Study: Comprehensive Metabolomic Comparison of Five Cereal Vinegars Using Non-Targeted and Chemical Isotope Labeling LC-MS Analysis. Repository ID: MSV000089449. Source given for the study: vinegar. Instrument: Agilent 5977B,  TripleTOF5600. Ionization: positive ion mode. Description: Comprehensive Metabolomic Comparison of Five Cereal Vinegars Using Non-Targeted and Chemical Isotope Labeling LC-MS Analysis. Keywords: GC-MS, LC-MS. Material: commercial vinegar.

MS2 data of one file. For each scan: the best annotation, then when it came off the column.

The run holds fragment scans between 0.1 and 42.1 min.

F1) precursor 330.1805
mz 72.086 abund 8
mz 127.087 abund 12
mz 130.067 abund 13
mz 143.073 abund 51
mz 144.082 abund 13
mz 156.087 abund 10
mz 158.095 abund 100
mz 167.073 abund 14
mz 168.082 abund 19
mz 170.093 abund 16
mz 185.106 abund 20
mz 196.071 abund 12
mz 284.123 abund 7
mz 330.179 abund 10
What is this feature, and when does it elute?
Ion C18H24N3O3+, likely [M+H]+ of C18H23N3O3; structure open. Retention 11.4 min.
Candidates for C18H23N3O3 [M+H]+, with the chance of each: 13% CC1NC(C(=O)NC(C(=O)O)C(C)C)Cc2c1[nH]c1ccccc21 (in silico) | 87% none of these

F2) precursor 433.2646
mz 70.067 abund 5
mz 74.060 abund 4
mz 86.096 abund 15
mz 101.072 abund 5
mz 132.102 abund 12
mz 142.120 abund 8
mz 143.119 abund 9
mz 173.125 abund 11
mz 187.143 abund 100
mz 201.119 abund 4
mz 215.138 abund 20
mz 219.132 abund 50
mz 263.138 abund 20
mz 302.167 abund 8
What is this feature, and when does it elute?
Ion C19H37N4O7+, likely [M+H]+ of C19H36N4O7; structure open. Likely class: Polypeptides. Retention 11.4 min.

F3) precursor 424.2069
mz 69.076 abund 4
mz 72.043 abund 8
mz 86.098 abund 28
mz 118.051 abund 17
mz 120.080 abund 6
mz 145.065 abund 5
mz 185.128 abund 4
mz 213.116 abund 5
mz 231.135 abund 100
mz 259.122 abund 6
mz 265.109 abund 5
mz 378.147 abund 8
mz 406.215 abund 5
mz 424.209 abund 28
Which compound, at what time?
Ion C20H30N3O7+, likely [M+H]+ of C20H29N3O7; structure open. Likely class: Polypeptides. Retention 12.2 min.

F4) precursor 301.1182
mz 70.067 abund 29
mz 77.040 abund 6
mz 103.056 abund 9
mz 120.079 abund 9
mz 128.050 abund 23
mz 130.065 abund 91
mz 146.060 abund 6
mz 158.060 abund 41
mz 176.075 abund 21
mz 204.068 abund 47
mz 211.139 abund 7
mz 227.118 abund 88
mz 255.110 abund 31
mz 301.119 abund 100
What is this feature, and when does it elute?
Ion C16H17N2O4+, likely [M+H]+ of C16H16N2O4; structure open. Retention 12.1 min.

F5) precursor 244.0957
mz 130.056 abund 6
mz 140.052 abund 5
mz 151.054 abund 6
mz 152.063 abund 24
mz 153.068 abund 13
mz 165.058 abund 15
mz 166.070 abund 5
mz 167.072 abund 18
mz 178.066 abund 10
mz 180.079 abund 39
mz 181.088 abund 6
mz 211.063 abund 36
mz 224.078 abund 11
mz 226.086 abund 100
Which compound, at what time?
Ion C14H14NO3+, likely [M+H]+ of C14H13NO3; structure open. Retention 11.4 min.

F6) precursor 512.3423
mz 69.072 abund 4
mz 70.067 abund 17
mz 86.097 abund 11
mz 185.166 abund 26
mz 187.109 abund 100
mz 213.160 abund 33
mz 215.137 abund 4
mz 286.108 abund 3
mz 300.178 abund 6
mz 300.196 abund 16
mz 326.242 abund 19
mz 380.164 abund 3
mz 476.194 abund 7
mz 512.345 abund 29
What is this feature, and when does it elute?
Ion C25H46N5O6+, likely [M+H]+ of C25H45N5O6; structure open. Likely class: Polypeptides. Retention 11.7 min.

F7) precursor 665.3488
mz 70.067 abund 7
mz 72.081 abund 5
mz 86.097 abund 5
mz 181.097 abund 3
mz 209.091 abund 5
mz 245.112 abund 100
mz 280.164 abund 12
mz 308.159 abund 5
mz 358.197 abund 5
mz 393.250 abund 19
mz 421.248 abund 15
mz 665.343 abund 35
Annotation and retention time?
Ion C31H49N6O10+, likely [M+H]+ of C31H48N6O10; structure open. Likely class: Polypeptides. Retention 12.2 min.

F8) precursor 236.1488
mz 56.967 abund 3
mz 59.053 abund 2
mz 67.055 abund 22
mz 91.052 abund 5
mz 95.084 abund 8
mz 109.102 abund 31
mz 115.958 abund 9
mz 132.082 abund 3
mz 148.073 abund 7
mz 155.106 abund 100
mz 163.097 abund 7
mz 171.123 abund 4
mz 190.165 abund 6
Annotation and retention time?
Ion formula C10H22NO5+; adduct and structure open. Another ion of the same compound would help confirm this. Retention 11.4 min.

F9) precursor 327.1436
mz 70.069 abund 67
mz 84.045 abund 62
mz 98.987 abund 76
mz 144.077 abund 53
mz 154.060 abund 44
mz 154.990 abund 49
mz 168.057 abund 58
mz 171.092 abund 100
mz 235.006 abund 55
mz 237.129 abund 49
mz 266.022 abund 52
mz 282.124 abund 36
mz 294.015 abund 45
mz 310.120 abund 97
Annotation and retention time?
Formula C13H25N2O4P ([M+Na]+), rings plus double bonds: 3. No structure assigned. Retention 12.1 min.

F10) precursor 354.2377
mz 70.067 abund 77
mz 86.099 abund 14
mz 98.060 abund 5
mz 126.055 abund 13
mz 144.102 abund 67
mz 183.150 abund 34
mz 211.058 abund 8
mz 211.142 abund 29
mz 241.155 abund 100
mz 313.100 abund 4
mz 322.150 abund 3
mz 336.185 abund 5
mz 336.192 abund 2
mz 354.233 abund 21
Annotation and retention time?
Ion C18H32N3O4+, likely [M+H]+ of C18H31N3O4; structure open. Retention 11.5 min.

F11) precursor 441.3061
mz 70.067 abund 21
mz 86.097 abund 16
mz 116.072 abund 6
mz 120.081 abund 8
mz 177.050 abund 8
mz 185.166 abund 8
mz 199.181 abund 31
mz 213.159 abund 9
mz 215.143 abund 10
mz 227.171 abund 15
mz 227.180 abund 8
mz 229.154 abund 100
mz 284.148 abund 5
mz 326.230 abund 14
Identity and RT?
Ion C22H41N4O5+, likely [M+H]+ of C22H40N4O5; structure open. Retention 12.1 min.

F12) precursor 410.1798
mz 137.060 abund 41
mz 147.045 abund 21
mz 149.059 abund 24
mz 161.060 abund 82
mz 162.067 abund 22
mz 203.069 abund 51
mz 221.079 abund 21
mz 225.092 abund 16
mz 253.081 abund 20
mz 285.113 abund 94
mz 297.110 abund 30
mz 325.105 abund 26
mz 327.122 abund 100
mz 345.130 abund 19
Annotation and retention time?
Ion C20H28NO8+, likely [M+NH4]+ of C20H24O8; structure open. Retention 11.8 min.

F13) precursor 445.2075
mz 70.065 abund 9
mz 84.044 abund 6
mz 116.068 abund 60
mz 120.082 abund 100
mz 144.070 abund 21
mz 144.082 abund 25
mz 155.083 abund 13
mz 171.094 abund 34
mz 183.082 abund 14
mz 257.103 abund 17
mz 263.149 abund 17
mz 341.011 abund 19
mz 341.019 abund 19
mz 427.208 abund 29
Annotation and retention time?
Ion formula C19H33N4O6S+; adduct and structure open. Possibly formed in the source. Retention 11.6 min.

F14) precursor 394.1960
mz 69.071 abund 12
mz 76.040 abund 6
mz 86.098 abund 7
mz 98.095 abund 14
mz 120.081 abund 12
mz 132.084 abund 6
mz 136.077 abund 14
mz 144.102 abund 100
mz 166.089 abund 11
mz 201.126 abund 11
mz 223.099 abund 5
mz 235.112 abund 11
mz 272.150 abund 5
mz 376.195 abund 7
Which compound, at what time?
Ion C19H28N3O6+, likely [M+H]+ of C19H27N3O6; structure open. Likely class: Polypeptides. Retention 11.6 min.

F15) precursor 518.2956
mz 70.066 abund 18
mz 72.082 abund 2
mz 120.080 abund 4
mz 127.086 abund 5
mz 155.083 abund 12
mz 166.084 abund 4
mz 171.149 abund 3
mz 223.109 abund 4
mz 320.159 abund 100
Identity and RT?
Ion C26H40N5O6+, likely [M+H]+ of C26H39N5O6; structure open. Likely class: Polypeptides. Retention 12.0 min.
Candidates for C26H39N5O6 [M+H]+, with the chance of each: 17% CC(C)C(N)C(=O)NC(C(=O)N1CCCC1C(=O)NCC(=O)NC(Cc1ccccc1)C(=O)O)C(C)C (in silico) | 83% none of these

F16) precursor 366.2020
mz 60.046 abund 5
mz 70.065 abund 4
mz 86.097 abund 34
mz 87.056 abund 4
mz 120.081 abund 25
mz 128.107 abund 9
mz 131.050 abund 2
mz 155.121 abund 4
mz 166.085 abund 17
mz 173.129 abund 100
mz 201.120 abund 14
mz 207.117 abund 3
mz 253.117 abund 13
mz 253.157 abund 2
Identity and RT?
Ion C18H28N3O5+, likely [M+H]+ of C18H27N3O5; structure open. Likely class: Polypeptides. Retention 11.6 min.
Candidates for C18H27N3O5 [M+H]+, with the chance of each: 50% Ile-Ser-Phe, CCC(C)C(N)C(=O)NC(CO)C(=O)NC(Cc1ccccc1)C(=O)O | 12% Leu-Ser-Phe, CC(C)CC(N)C(=O)NC(CO)C(=O)NC(Cc1ccccc1)C(=O)O | 38% none of these

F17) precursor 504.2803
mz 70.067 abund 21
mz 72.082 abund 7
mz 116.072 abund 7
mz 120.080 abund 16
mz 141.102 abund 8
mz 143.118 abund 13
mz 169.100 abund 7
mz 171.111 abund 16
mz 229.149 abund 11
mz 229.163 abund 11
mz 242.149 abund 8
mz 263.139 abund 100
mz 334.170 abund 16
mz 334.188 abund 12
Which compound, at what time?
Ion C25H38N5O6+, likely [M+H]+ of C25H37N5O6; structure open. Retention 11.6 min.

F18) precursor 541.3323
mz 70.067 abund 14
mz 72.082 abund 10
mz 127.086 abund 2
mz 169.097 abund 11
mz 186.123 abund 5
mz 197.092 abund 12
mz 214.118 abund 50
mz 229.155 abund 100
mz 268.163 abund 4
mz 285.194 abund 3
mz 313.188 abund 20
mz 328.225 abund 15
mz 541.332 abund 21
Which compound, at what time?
Ion C25H45N6O7+, likely [M+H]+ of C25H44N6O7; structure open. Retention 12.1 min.

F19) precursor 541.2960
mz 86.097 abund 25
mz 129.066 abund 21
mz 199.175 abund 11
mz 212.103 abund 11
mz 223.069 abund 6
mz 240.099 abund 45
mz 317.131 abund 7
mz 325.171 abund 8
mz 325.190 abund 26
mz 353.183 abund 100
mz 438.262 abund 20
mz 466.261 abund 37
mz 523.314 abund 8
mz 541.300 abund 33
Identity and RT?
Ion C24H41N6O8+, likely [M+H]+ of C24H40N6O8; structure open. Retention 11.7 min.

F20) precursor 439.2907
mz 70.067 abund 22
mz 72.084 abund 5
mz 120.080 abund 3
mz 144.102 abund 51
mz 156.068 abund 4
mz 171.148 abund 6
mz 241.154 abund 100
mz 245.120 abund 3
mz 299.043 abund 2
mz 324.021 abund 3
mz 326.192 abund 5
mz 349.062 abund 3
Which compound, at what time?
Ion C22H39N4O5+, likely [M+H]+ of C22H38N4O5; structure open. Likely class: Carboxylic acids and derivatives. Retention 11.5 min.
Candidates for C22H38N4O5 [M+H]+, with the chance of each: 15% CCOC(=O)C1CCCN1C(=O)C1CCCN1C(=O)C(NC(=O)C(N)C(C)C)C(C)C (in silico) | 85% none of these

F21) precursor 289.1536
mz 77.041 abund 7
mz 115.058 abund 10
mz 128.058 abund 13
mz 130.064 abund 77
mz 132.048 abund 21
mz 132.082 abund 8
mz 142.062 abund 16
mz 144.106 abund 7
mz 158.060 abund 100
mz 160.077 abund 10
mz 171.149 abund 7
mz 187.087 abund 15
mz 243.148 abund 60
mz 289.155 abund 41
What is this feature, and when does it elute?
Ion C16H21N2O3+, likely [M+H]+ of C16H20N2O3; structure open. Likely class: Carboxylic acids and derivatives. Retention 11.7 min.
Candidates for C16H20N2O3 [M+H]+, with the chance of each: 18% CC(C)CC1NC(C(=O)O)CC12C(=O)Nc1ccccc12 (in silico) | 82% none of these

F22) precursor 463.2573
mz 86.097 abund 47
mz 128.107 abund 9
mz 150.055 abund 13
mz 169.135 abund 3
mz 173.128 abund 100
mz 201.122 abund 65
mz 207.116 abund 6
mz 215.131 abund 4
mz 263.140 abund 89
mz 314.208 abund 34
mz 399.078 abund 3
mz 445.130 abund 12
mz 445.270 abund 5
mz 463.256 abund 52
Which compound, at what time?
Ion C20H39N4O6S+, likely [M+H]+ of C20H38N4O6S; structure open. Retention 11.5 min.

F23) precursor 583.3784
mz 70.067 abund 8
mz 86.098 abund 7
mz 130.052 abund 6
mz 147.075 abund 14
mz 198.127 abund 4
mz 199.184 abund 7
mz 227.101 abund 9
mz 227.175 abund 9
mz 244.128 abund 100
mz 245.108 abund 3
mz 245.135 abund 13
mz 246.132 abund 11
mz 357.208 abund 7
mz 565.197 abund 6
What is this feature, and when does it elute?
Ion C28H51N6O7+, likely [M+H]+ of C28H50N6O7; structure open. Likely class: Polypeptides. Retention 12.1 min.
Candidates for C28H50N6O7 [M+H]+, with the chance of each: 4% CCC(C)C(N)C(=O)NC(C(=O)NC(C(=O)N1CCCC1C(=O)NC(CCC(N)=O)C(=O)O)C(C)CC)C(C)CC (in silico) | 3% CCC(C)C(NC(=O)C(N)CC(C)C)C(=O)NC(C(=O)N1CCCC1C(=O)NC(CCC(N)=O)C(=O)O)C(C)CC (in silico) | 3% CC(C)CC(N)C(=O)NC(CC(C)C)C(=O)NC(CC(C)C)C(=O)N1CCCC1C(=O)NC(CCC(N)=O)C(=O)O | 90% none of these

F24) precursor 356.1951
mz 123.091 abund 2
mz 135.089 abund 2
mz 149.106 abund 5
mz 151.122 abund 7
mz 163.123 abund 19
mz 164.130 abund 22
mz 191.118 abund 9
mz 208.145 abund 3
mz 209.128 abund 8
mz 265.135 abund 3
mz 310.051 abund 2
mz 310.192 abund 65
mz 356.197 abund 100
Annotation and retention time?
Best ion formula, uncertain: C20H26N3O3+. Retention 12.1 min.

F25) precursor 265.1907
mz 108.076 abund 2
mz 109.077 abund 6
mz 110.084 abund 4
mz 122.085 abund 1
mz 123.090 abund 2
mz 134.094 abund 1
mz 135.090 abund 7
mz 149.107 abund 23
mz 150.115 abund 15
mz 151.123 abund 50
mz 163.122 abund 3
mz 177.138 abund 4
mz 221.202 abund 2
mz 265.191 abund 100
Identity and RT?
Ion formula C15H25N2O2+; adduct and structure open. Likely class: Carboxylic acids and derivatives. Retention 11.7 min.

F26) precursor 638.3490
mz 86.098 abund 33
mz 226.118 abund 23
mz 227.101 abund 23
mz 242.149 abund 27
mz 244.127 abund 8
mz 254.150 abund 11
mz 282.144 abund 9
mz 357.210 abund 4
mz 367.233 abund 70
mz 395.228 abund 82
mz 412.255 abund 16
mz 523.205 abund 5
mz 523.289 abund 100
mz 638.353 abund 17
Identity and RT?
Ion C29H48N7O9+, likely [M+H]+ of C29H47N7O9; structure open. Likely class: Polypeptides. Retention 12.0 min.

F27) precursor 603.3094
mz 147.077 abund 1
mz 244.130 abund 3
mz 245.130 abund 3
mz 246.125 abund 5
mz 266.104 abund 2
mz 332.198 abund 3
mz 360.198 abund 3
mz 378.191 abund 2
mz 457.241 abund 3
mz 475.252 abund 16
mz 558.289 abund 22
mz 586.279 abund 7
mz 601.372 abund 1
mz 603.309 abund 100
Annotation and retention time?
Ion C27H44N6NaO8+, likely [M+Na]+ of C27H44N6O8; structure open. Likely class: Polypeptides. Another ion of the same compound would help confirm this. Retention 12.2 min.

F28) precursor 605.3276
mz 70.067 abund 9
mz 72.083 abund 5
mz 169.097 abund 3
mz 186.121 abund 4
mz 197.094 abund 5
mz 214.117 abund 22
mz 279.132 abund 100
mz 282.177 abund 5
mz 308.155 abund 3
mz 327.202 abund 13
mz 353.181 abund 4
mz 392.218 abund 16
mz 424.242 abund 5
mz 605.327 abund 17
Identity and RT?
Ion C29H45N6O8+, likely [M+H]+ of C29H44N6O8; structure open. Likely class: Polypeptides. Retention 11.9 min.

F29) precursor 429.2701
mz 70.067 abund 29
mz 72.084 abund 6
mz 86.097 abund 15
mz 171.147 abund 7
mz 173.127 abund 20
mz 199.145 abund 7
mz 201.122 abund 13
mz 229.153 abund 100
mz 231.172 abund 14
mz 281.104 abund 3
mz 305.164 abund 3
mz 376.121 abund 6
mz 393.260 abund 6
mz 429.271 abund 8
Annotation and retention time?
Ion C20H37N4O6+, likely [M+H]+ of C20H36N4O6; structure open. Retention 12.1 min.

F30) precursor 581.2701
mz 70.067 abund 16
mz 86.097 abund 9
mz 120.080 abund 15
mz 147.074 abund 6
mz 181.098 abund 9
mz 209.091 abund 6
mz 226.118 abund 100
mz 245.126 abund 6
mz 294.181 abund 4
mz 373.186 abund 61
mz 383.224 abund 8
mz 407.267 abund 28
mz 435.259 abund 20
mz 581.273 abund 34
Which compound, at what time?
Ion C29H37N6O7+, likely [M+H]+ of C29H36N6O7; structure open. Retention 11.7 min.

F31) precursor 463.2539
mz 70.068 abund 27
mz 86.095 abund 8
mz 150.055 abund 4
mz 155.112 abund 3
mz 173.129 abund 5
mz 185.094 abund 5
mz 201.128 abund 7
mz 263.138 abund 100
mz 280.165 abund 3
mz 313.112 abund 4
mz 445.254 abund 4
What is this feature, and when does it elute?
Ion C23H35N4O6+, likely [M+H]+ of C23H34N4O6; structure open. Likely class: Polypeptides. Retention 12.0 min.
Candidates for C23H34N4O6 [M+H]+, with the chance of each: 5% CCC(C)C(N)C(=O)NC(CO)C(=O)N1CCCC1C(=O)NC(Cc1ccccc1)C(=O)O (in silico) | 5% CC(C)CC(N)C(=O)NC(CO)C(=O)N1CCCC1C(=O)NC(Cc1ccccc1)C(=O)O (in silico) | 90% none of these
